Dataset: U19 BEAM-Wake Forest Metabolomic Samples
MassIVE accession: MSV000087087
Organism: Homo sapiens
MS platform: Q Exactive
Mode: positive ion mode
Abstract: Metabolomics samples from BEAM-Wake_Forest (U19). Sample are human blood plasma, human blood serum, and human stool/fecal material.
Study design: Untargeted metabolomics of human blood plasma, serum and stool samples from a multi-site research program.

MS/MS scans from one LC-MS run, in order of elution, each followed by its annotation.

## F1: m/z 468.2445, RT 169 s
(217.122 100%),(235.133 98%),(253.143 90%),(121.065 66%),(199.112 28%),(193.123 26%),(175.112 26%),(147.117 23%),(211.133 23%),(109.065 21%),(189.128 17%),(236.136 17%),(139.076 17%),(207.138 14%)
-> Likely formula C20H34O11 ([M+NH4]+, ion C20H38NO11+). Estimated probability 0.98.
Fragment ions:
  253.143 C14H21O4+
  235.133 C14H19O3+
  217.122 C14H17O2+
  211.133 C12H19O3+
  207.138 C13H19O2+
  199.112 C14H15O+
  193.123 C12H17O2+
  189.128 C13H17O+
  175.112 C12H15O+
  147.117 C11H15+
  139.076 C8H11O2+
  121.065 C8H9O+
  109.065 C7H9O+

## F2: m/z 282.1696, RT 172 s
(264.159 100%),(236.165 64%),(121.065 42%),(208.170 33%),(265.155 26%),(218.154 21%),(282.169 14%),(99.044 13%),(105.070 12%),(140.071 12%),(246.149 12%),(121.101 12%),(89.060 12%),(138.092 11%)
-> The ion is C15H24NO4+. Estimated probability 1.00.
Fragment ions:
  282.169 C15H24NO4+ precursor
  264.159 C15H22NO3+ (H2O lost)
  246.149 C15H20NO2+ (2 H2O lost)
  236.165 C14H22NO2+ (CH2O2 lost)
  218.154 C14H20NO+ (CH2O2 + H2O lost)
  208.170 C13H22NO+ (C2H2O3 lost)
  140.071 C7H10NO2+ (C8H14O2 lost)
  138.092 C8H12NO+ (C7H12O3 lost)
  121.101 C9H13+ (C6H11NO4 lost)
  121.065 C8H9O+ (C7H15NO3 lost)
  105.070 C8H9+ (C7H15NO4 lost)
  99.044 C5H7O2+ (C10H17NO2 lost)

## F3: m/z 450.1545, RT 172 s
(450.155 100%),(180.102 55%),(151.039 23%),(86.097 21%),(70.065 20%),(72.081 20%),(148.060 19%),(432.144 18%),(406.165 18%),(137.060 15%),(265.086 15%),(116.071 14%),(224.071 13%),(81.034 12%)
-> Likely formula C25H23NO7 ([M+H]+, ion C25H24NO7+). Estimated probability 0.77.
Fragment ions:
  450.155 C25H24NO7+ precursor
  432.144 C25H22NO6+ (H2O lost)
  406.165 C24H24NO5+ (CO2 lost)
  265.086 C17H13O3+ (C8H11NO4 lost)
  224.071 C14H10NO2+
  180.102 C10H14NO2+
  151.039 C8H7O3+
  148.060 C5H10NO4+
  137.060 C8H9O2+
  116.071 C5H10NO2+
  86.097 C5H12N+
  81.034 C5H5O+
  72.081 C4H10N+
  70.065 C4H8N+

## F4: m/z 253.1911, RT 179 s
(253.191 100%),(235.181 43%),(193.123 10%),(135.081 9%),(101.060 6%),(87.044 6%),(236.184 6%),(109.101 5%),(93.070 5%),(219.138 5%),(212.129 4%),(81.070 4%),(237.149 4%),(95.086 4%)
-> Best ion formula, uncertain: C14H25N2O2+. Estimated probability 0.76.
Fragment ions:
  253.191 C14H25N2O2+ precursor
  235.181 C14H23N2O+ (H2O lost)
  193.123 C12H17O2+ (C2H8N2 lost)
  135.081 C9H11O+ (C5H14N2O lost)
  109.101 C8H13+ (C6H12N2O2 lost)
  101.060 C5H9O2+ (C9H16N2 lost)
  95.086 C7H11+ (C7H14N2O2 lost)
  93.070 C7H9+ (C7H16N2O2 lost)
  87.044 C4H7O2+ (C10H18N2 lost)
  81.070 C6H9+ (C8H16N2O2 lost)

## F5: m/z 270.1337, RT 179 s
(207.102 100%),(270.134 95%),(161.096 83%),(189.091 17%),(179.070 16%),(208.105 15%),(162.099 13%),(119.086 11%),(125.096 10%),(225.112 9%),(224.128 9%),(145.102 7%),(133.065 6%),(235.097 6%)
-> Likely formula C13H16O5 ([M+NH4]+, ion C13H20NO5+). Estimated probability 0.84.
Fragment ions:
  270.134 C13H20NO5+ precursor
  235.097 C13H15O4+ (H2O + NH3 lost)
  225.112 C12H17O4+ (CH3NO lost)
  224.128 C12H18NO3+ (CH2O2 lost)
  207.102 C12H15O3+ (CH5NO2 lost)
  189.091 C12H13O2+ (CH7NO3 lost)
  179.070 C10H11O3+ (C3H9NO2 lost)
  161.096 C11H13O+ (C2H7NO4 lost)
  145.102 C11H13+ (C2H7NO5 lost)
  133.065 C9H9O+ (C4H11NO4 lost)
  125.096 C8H13O+ (C5H7NO4 lost)
  119.086 C9H11+ (C4H9NO5 lost)
